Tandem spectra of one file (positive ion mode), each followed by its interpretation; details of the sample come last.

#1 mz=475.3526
strong (>30%): 376.2841 [C23H38NO3+ loss of C5H9NO] 475.3523 [C28H47N2O4+ (precursor)]
medium (5-30%): 72.0814 [C4H10N+] 83.0496 [C5H7O+] 165.0907 [C10H13O2+] 209.1534 [C13H21O2+] 312.2315 [C21H30NO+] 330.2417 [C21H32NO2+] 412.2839 [C26H38NO3+ loss of C2H9NO] 430.2942 [C26H40NO4+ loss of C2H7N] 457.3411 [C28H45N2O3+ loss of H2O]
weak (<5%): 345.2058 348.2519 394.2724
Result: Composition C28H47N2O4+; not identified further. Class: Steroids and steroid derivatives. Estimated probability 0.99. RT = 4.5 min

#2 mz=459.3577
strong (>30%): 459.3573 [C28H47N2O3+ (precursor)]
medium (5-30%): 83.0496 [C5H7O+] 100.0759 [C5H10NO+] 204.1016 [C12H14NO2+] 279.2102 314.2471 [C21H32NO+] 396.2889 [C26H38NO2+ loss of C2H9NO] 414.2993 [C26H40NO3+ loss of C2H7N] 441.3468 [C28H45N2O2+ loss of H2O]
weak (<5%): 72.0813 [C4H10N+] 218.1175 [C13H16NO2+] 296.2367 [C21H30N+] 297.2208 [C21H29O+] 378.2779 [C26H36NO+ loss of C2H11NO2]
Result: C28H47N2O3+; most likely C28H46N2O3 as [M+H]+. No structure assigned. Class: Steroids and steroid derivatives. Estimated probability 0.97. RT = 4.5 min.
Possible structures for C28H46N2O3 [M+H]+ (probability): CC=C(C)C(=O)NC1C(O)CC2(C)C3CCC4(C)C(=CCC4C(C)N(C)C)C3CCC2C1O 11%; CC(C)=CC(=O)NC1C(O)CC2(C)C(CCC3C4CC=C(C(C)N(C)C)C4(C)CCC32)C1O 10%; not listed 79%

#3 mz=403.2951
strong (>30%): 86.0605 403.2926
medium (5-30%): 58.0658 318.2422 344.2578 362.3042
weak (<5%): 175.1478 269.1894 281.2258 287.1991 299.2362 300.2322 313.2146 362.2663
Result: No annotation. RT = 4.5 min

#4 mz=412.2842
strong (>30%): 83.0496 [C5H7O+] 376.2628 [C26H34NO+ loss of 2 H2O]
medium (5-30%): 55.0550 [C4H7+] 100.0759 [C5H10NO+] 119.0855 [C9H11+] 120.0808 [C8H10N+] 175.1478 [C13H19+] 202.1223 [C13H16NO+] 277.1945 [C21H25+] 294.2208 [C21H28N+] 295.2053 [C21H27O+] 312.2315 [C21H30NO+] 394.2740 [C26H36NO2+ loss of H2O] 412.2853 [C26H38NO3+ (precursor)]
Result: Composition C26H38NO3+; not identified further. Estimated probability 1.00. RT = 4.5 min

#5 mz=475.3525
strong (>30%): 376.2841 [C23H38NO3+ loss of C5H9NO] 475.3523 [C28H47N2O4+ (precursor)]
medium (5-30%): 83.0496 [C5H7O+] 165.0907 [C10H13O2+] 312.2313 [C21H30NO+] 330.2421 [C21H32NO2+] 345.2052 [C21H29O4+] 348.2527 [C21H34NO3+] 394.2732 [C26H36NO2+ loss of C2H11NO2] 430.2943 [C26H40NO4+ loss of C2H7N] 457.3417 [C28H45N2O3+ loss of H2O]
weak (<5%): 284.2365 [C20H30N+] 301.1790 [C19H25O3+] 412.2848 [C26H38NO3+ loss of C2H9NO]
Result: Composition C28H47N2O4+; not identified further. Class: Steroids and steroid derivatives. Estimated probability 0.99. RT = 4.5 min

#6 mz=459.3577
strong (>30%): 459.3572 [C28H47N2O3+ (precursor)]
medium (5-30%): 83.0496 [C5H7O+] 100.0759 [C5H10NO+] 204.1016 [C12H14NO2+] 279.2102 314.2469 [C21H32NO+] 396.2889 [C26H38NO2+ loss of C2H9NO] 414.2994 [C26H40NO3+ loss of C2H7N] 441.3466 [C28H45N2O2+ loss of H2O]
weak (<5%): 72.0813 [C4H10N+] 218.1176 [C13H16NO2+] 296.2367 [C21H30N+] 297.2204 [C21H29O+] 378.2780 [C26H36NO+ loss of C2H11NO2]
Result: C28H47N2O3+; most likely C28H46N2O3 as [M+H]+. No structure assigned. Class: Steroids and steroid derivatives. Estimated probability 0.97. RT = 4.5 min.
Possible structures for C28H46N2O3 [M+H]+ (probability): CC=C(C)C(=O)NC1C(O)CC2(C)C3CCC4(C)C(=CCC4C(C)N(C)C)C3CCC2C1O 11%; CC(C)=CC(=O)NC1C(O)CC2(C)C(CCC3C4CC=C(C(C)N(C)C)C4(C)CCC32)C1O 10%; not listed 79%

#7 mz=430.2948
strong (>30%): 83.0496 [C5H7O+] 294.2208 [C21H28N+] 376.2627 [C26H34NO+ loss of 3 H2O] 412.2840 [C26H38NO3+ loss of H2O]
medium (5-30%): 100.0759 [C5H10NO+] 202.1223 [C13H16NO+] 277.1945 295.2052 [C21H27O+] 312.2316 [C21H30NO+] 330.2421 [C21H32NO2+] 348.2524 [C21H34NO3+ loss of C5H6O] 389.3152 394.2739 [C26H36NO2+ loss of 2 H2O] 430.2952 [C26H40NO4+ (precursor)]
Result: Composition C26H40NO4+; not identified further. Estimated probability 0.99. RT = 4.5 min

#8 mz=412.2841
strong (>30%): 83.0496 [C5H7O+] 376.2627 [C26H34NO+ loss of 2 H2O]
medium (5-30%): 55.0550 [C4H7+] 100.0759 [C5H10NO+] 119.0855 [C9H11+] 120.0807 [C8H10N+] 175.1480 [C13H19+] 202.1223 [C13H16NO+] 277.1947 [C21H25+] 294.2208 [C21H28N+] 312.2317 [C21H30NO+] 330.2424 [C21H32NO2+ loss of C5H6O] 394.2730 [C26H36NO2+ loss of H2O] 412.2841 [C26H38NO3+ (precursor)]
Result: Composition C26H38NO3+; not identified further. Estimated probability 1.00. RT = 4.5 min

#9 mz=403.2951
strong (>30%): 86.0604 [C4H8NO+] 318.2421 [C20H32NO2+ loss of C4H7NO] 403.2940 [C24H39N2O3+ (precursor)]
medium (5-30%): 58.0658 [C3H8N+] 344.2578 [C22H34NO2+ loss of C2H5NO] 362.3050
weak (<5%): 175.1479 269.1899 [C19H25O+] 273.2210 [C19H29O+] 287.1988 299.2365 [C21H31O+] 300.2321 [C20H30NO+] 313.2144 362.2668
Result: C24H39N2O3+ fits the precursor and fragments; [M+H]+ of C24H38N2O3. Structure not assigned. RT = 4.5 min

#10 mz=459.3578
strong (>30%): 459.3572 [C28H47N2O3+ (precursor)]
medium (5-30%): 83.0496 [C5H7O+] 100.0759 [C5H10NO+] 204.1017 [C12H14NO2+] 279.2098 314.2471 [C21H32NO+] 378.2786 [C26H36NO+ loss of C2H11NO2] 396.2889 [C26H38NO2+ loss of C2H9NO] 414.2993 [C26H40NO3+ loss of C2H7N] 441.3466 [C28H45N2O2+ loss of H2O]
weak (<5%): 72.0814 [C4H10N+] 218.1168 [C13H16NO2+] 296.2378 [C21H30N+] 297.2209 [C21H29O+]
Result: C28H47N2O3+; most likely C28H46N2O3 as [M+H]+. No structure assigned. Class: Steroids and steroid derivatives. Estimated probability 0.97. RT = 4.6 min.
Possible structures for C28H46N2O3 [M+H]+ (probability): CC=C(C)C(=O)NC1C(O)CC2(C)C3CCC4(C)C(=CCC4C(C)N(C)C)C3CCC2C1O 11%; CC(C)=CC(=O)NC1C(O)CC2(C)C(CCC3C4CC=C(C(C)N(C)C)C4(C)CCC32)C1O 10%; not listed 79%

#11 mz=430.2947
strong (>30%): 83.0496 [C5H7O+] 312.2315 [C21H30NO+] 376.2627 [C26H34NO+ loss of 3 H2O] 412.2839 [C26H38NO3+ loss of H2O]
medium (5-30%): 100.0759 [C5H10NO+] 175.1478 [C13H19+] 202.1223 [C13H16NO+] 277.1945 294.2209 [C21H28N+] 295.2052 [C21H27O+] 330.2419 [C21H32NO2+] 348.2525 [C21H34NO3+ loss of C5H6O] 389.3151 394.2733 [C26H36NO2+ loss of 2 H2O]
Result: Composition C26H40NO4+; not identified further. Estimated probability 0.99. RT = 4.6 min

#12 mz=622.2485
strong (>30%): 328.1536 [C19H22NO4+]
medium (5-30%): 177.0543 [C10H9O3+] 490.2060 [C25H32NO9+]
Result: C30H40NO13+; most likely C30H39NO13 as [M+H]+. No structure assigned. Class: Cinnamic acids and derivatives. Estimated probability 0.97. RT = 4.6 min

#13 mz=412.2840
strong (>30%): 83.0495 [C5H7O+] 376.2626 [C26H34NO+ loss of 2 H2O]
medium (5-30%): 55.0549 [C4H7+] 100.0759 [C5H10NO+] 119.0855 [C9H11+] 120.0807 [C8H10N+] 175.1478 [C13H19+] 202.1223 [C13H16NO+] 277.1944 [C21H25+] 294.2208 [C21H28N+] 295.2050 [C21H27O+] 312.2314 [C21H30NO+] 394.2730 [C26H36NO2+ loss of H2O] 412.2842 [C26H38NO3+ (precursor)]
Result: Composition C26H38NO3+; not identified further. Estimated probability 1.00. RT = 4.6 min

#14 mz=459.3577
strong (>30%): 459.3572 [C28H47N2O3+ (precursor)]
medium (5-30%): 83.0496 [C5H7O+] 100.0759 [C5H10NO+] 204.1016 [C12H14NO2+] 314.2470 [C21H32NO+] 378.2782 [C26H36NO+ loss of C2H11NO2] 396.2890 [C26H38NO2+ loss of C2H9NO] 414.2993 [C26H40NO3+ loss of C2H7N] 441.3467 [C28H45N2O2+ loss of H2O]
weak (<5%): 218.1169 [C13H16NO2+] 279.2101 296.2369 [C21H30N+] 297.2203 [C21H29O+] 332.2568
Result: C28H47N2O3+; most likely C28H46N2O3 as [M+H]+. No structure assigned. Class: Steroids and steroid derivatives. Estimated probability 0.97. RT = 4.6 min.
Possible structures for C28H46N2O3 [M+H]+ (probability): CC=C(C)C(=O)NC1C(O)CC2(C)C3CCC4(C)C(=CCC4C(C)N(C)C)C3CCC2C1O 11%; CC(C)=CC(=O)NC1C(O)CC2(C)C(CCC3C4CC=C(C(C)N(C)C)C4(C)CCC32)C1O 10%; not listed 79%

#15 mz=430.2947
strong (>30%): 83.0495 [C5H7O+] 376.2626 [C26H34NO+ loss of 3 H2O] 412.2839 [C26H38NO3+ loss of H2O]
medium (5-30%): 55.0550 [C4H7+] 100.0759 [C5H10NO+] 202.1222 [C13H16NO+] 277.1946 294.2209 [C21H28N+] 295.2052 [C21H27O+] 312.2320 [C21H30NO+] 330.2420 [C21H32NO2+] 348.2527 [C21H34NO3+ loss of C5H6O] 389.3152 394.2730 [C26H36NO2+ loss of 2 H2O]
Result: Composition C26H40NO4+; not identified further. Estimated probability 0.99. RT = 4.6 min

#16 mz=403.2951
strong (>30%): 86.0604 [C4H8NO+] 318.2420 [C20H32NO2+ loss of C4H7NO] 403.2936 [C24H39N2O3+ (precursor)]
medium (5-30%): 58.0658 [C3H8N+] 344.2577 [C22H34NO2+ loss of C2H5NO] 362.3051
weak (<5%): 175.1481 269.1894 [C19H25O+] 273.2205 [C19H29O+] 287.2005 299.2364 [C21H31O+] 300.2317 [C20H30NO+] 313.2172 385.2852
Result: Best formula C24H38N2O3 as [M+H]+; not identified further. RT = 4.6 min

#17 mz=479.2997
strong (>30%): 275.1268 [C16H19O4+] 389.2466 [C27H33O2+ loss of H10O5] 407.2572 [C27H35O3+ loss of H8O4] 425.2675 [C27H37O4+ loss of 3 H2O] 443.2781 [C27H39O5+ loss of 2 H2O]
medium (5-30%): 81.0702 [C6H9+] 83.0496 [C5H7O+] 85.0651 [C5H9O+] 99.0806 [C6H11O+] 173.0956 [C12H13O+] 263.1423 [C19H19O+] 281.1528 367.2257 [C24H31O3+] 461.2886 [C27H41O6+ loss of H2O]
Result: Composition C27H43O7+; not identified further. Class: Steroids and steroid derivatives. Estimated probability 0.99. RT = 4.6 min

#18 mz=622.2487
strong (>30%): 328.1537 [C19H22NO4+]
medium (5-30%): 177.0542 [C10H9O3+] 490.2062 [C25H32NO9+]
weak (<5%): 314.1590
Result: C30H40NO13+; most likely C30H39NO13 as [M+H]+. No structure assigned. Class: Cinnamic acids and derivatives. Estimated probability 0.97. RT = 4.6 min

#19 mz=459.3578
strong (>30%): 459.3572 [C28H47N2O3+ (precursor)]
medium (5-30%): 83.0496 [C5H7O+] 100.0759 [C5H10NO+] 204.1015 [C12H14NO2+] 314.2470 [C21H32NO+] 378.2784 [C26H36NO+ loss of C2H11NO2] 396.2889 [C26H38NO2+ loss of C2H9NO] 414.2994 [C26H40NO3+ loss of C2H7N] 441.3467 [C28H45N2O2+ loss of H2O]
weak (<5%): 218.1174 [C13H16NO2+] 279.2097 296.2365 [C21H30N+] 297.2207 [C21H29O+] 332.2577 [C21H34NO2+]
Result: C28H47N2O3+; most likely C28H46N2O3 as [M+H]+. No structure assigned. Class: Steroids and steroid derivatives. Estimated probability 0.97. RT = 4.6 min.
Possible structures for C28H46N2O3 [M+H]+ (probability): CC=C(C)C(=O)NC1C(O)CC2(C)C3CCC4(C)C(=CCC4C(C)N(C)C)C3CCC2C1O 11%; CC(C)=CC(=O)NC1C(O)CC2(C)C(CCC3C4CC=C(C(C)N(C)C)C4(C)CCC32)C1O 10%; not listed 79%

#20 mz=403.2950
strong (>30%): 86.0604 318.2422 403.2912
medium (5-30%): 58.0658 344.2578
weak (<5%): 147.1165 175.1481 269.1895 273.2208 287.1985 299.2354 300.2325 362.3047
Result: Unknown. RT = 4.6 min

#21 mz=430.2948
strong (>30%): 83.0496 [C5H7O+] 312.2320 [C21H30NO+] 376.2628 [C26H34NO+ loss of 3 H2O] 412.2839 [C26H38NO3+ loss of H2O]
medium (5-30%): 100.0760 [C5H10NO+] 202.1222 [C13H16NO+] 277.1945 294.2208 [C21H28N+] 295.2049 [C21H27O+] 330.2421 [C21H32NO2+] 348.2530 [C21H34NO3+ loss of C5H6O] 389.3153 394.2732 [C26H36NO2+ loss of 2 H2O] 430.2944 [C26H40NO4+ (precursor)]
Result: Composition C26H40NO4+; not identified further. Estimated probability 0.99. RT = 4.6 min

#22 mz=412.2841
strong (>30%): 83.0496 [C5H7O+] 376.2626 [C26H34NO+ loss of 2 H2O]
medium (5-30%): 55.0549 [C4H7+] 100.0759 [C5H10NO+] 119.0855 [C9H11+] 120.0808 [C8H10N+] 175.1479 [C13H19+] 202.1222 [C13H16NO+] 277.1948 [C21H25+] 294.2207 [C21H28N+] 306.1849 312.2313 [C21H30NO+] 394.2734 [C26H36NO2+ loss of H2O] 412.2841 [C26H38NO3+ (precursor)]
Result: Composition C26H38NO3+; not identified further. Estimated probability 1.00. RT = 4.6 min

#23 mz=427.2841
strong (>30%): 97.0651 [C6H9O+] 99.0807 [C6H11O+] 299.1635 [C19H23O3+] 409.2731 [C27H37O3+ loss of H2O] 427.2838 [C27H39O4+ (precursor)]
medium (5-30%): 69.0705 [C5H9+] 81.0703 [C6H9+] 145.1009 [C11H13+] 197.1322 [C15H17+] 255.1738 [C18H23O+] 283.1689 [C19H23O2+] 301.1791 [C19H25O3+] 313.2152 [C21H29O2+] 353.2101 [C23H29O3+ loss of C4H10O]
Result: Composition C27H39O4+; not identified further. Class: Steroids and steroid derivatives. Estimated probability 0.99. RT = 4.6 min

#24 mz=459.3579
strong (>30%): 459.3572 [C28H47N2O3+ (precursor)]
medium (5-30%): 83.0496 [C5H7O+] 100.0759 [C5H10NO+] 204.1016 [C12H14NO2+] 314.2470 [C21H32NO+] 378.2783 [C26H36NO+ loss of C2H11NO2] 396.2888 [C26H38NO2+ loss of C2H9NO] 414.2994 [C26H40NO3+ loss of C2H7N] 441.3468 [C28H45N2O2+ loss of H2O]
weak (<5%): 218.1169 [C13H16NO2+] 279.2100 296.2369 [C21H30N+] 297.2217 [C21H29O+] 332.2587 [C21H34NO2+]
Result: C28H47N2O3+; most likely C28H46N2O3 as [M+H]+. No structure assigned. Class: Steroids and steroid derivatives. Estimated probability 0.97. RT = 4.6 min.
Possible structures for C28H46N2O3 [M+H]+ (probability): CC=C(C)C(=O)NC1C(O)CC2(C)C3CCC4(C)C(=CCC4C(C)N(C)C)C3CCC2C1O 11%; CC(C)=CC(=O)NC1C(O)CC2(C)C(CCC3C4CC=C(C(C)N(C)C)C4(C)CCC32)C1O 10%; not listed 79%

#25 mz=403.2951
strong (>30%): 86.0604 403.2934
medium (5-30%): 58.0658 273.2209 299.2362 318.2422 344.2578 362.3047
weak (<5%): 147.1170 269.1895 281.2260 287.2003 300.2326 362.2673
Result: Unknown. RT = 4.6 min

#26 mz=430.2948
strong (>30%): 83.0495 [C5H7O+] 312.2315 [C21H30NO+] 330.2419 [C21H32NO2+] 376.2627 [C26H34NO+ loss of 3 H2O] 412.2839 [C26H38NO3+ loss of H2O]
medium (5-30%): 100.0760 [C5H10NO+] 202.1224 [C13H16NO+] 277.1948 294.2207 [C21H28N+] 295.2052 [C21H27O+] 348.2523 [C21H34NO3+ loss of C5H6O] 389.3155 394.2736 [C26H36NO2+ loss of 2 H2O] 430.2941 [C26H40NO4+ (precursor)]
Result: Composition C26H40NO4+; not identified further. Estimated probability 0.99. RT = 4.6 min

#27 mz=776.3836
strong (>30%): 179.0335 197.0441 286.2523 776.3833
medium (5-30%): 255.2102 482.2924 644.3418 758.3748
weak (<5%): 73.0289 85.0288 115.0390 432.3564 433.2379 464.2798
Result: Not annotated. RT = 4.6 min

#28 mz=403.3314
strong (>30%): 403.3320 [C25H43N2O2+ (precursor)]
medium (5-30%): 86.0605 [C4H8NO+] 318.2422 [C20H32NO2+ loss of C5H11N] 362.3049 [C23H40NO2+ loss of C2H3N]
weak (<5%): 58.0658 [C3H8N+] 269.1892 273.2208 [C19H29O+] 281.2252 299.2364 [C21H31O+] 300.2324 [C20H30NO+] 344.2578 [C22H34NO2+ loss of C3H9N] 362.2677
Result: Composition C25H43N2O2+; not identified further. Estimated probability 0.97. RT = 4.6 min

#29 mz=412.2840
strong (>30%): 83.0496 [C5H7O+] 376.2628 [C26H34NO+ loss of 2 H2O]
medium (5-30%): 100.0759 [C5H10NO+] 119.0857 [C9H11+] 120.0808 [C8H10N+] 175.1479 [C13H19+] 202.1225 [C13H16NO+] 277.1945 [C21H25+] 294.2210 [C21H28N+] 295.2056 [C21H27O+] 312.2314 [C21H30NO+] 330.2429 [C21H32NO2+ loss of C5H6O] 394.2732 [C26H36NO2+ loss of H2O] 412.2845 [C26H38NO3+ (precursor)]
Result: Composition C26H38NO3+; not identified further. Estimated probability 1.00. RT = 4.6 min

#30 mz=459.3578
strong (>30%): 459.3571 [C28H47N2O3+ (precursor)]
medium (5-30%): 83.0496 [C5H7O+] 100.0758 [C5H10NO+] 204.1016 [C12H14NO2+] 314.2467 [C21H32NO+] 378.2782 [C26H36NO+ loss of C2H11NO2] 396.2889 [C26H38NO2+ loss of C2H9NO] 414.2992 [C26H40NO3+ loss of C2H7N] 441.3467 [C28H45N2O2+ loss of H2O]
weak (<5%): 218.1169 [C13H16NO2+] 279.2096 296.2367 [C21H30N+] 297.2202 [C21H29O+] 332.2576 [C21H34NO2+]
Result: C28H47N2O3+; most likely C28H46N2O3 as [M+H]+. No structure assigned. Class: Steroids and steroid derivatives. Estimated probability 0.97. RT = 4.6 min.
Possible structures for C28H46N2O3 [M+H]+ (probability): CC=C(C)C(=O)NC1C(O)CC2(C)C3CCC4(C)C(=CCC4C(C)N(C)C)C3CCC2C1O 11%; CC(C)=CC(=O)NC1C(O)CC2(C)C(CCC3C4CC=C(C(C)N(C)C)C4(C)CCC32)C1O 10%; not listed 79%

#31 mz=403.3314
strong (>30%): 403.3321 [C25H43N2O2+ (precursor)]
medium (5-30%): 86.0604 [C4H8NO+] 273.2207 [C19H29O+] 299.2365 [C21H31O+] 318.2422 [C20H32NO2+ loss of C5H11N] 362.3050 [C23H40NO2+ loss of C2H3N]
weak (<5%): 58.0658 [C3H8N+] 60.0450 114.0554 175.1482 269.1900 281.2262 344.2577 [C22H34NO2+ loss of C3H9N] 362.2682
Result: Composition C25H43N2O2+; not identified further. Estimated probability 0.97. RT = 4.6 min

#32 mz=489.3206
strong (>30%): 141.0907 [C8H13O2+] 249.1478 [C15H21O3+] 301.1791 [C19H25O3+] 331.2260 [C21H31O3+] 413.2677 [C26H37O4+ loss of C3H8O2] 453.2991 [C29H41O4+ loss of 2 H2O] 471.3099 [C29H43O5+ loss of H2O] 489.3196 [C29H45O6+ (precursor)]
medium (5-30%): 55.0550 [C4H7+] 95.0858 [C7H11+] 97.1014 [C7H13+] 371.2206 [C23H31O4+] 373.2365 [C23H33O4+] 435.2888 [C29H39O3+ loss of 3 H2O]
Result: Composition C29H45O6+; not identified further. Class: Steroids and steroid derivatives. Estimated probability 1.00. RT = 4.6 min

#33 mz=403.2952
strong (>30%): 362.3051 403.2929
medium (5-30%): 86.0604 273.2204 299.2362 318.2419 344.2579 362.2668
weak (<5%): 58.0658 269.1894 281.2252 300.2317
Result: Not annotated. RT = 4.6 min

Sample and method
Sample origin: Sarcococca ruscifolia
Mass spectrometer: Orbitrap Fusion
Setting: botanical garden, adult live plants
Material: stem
Data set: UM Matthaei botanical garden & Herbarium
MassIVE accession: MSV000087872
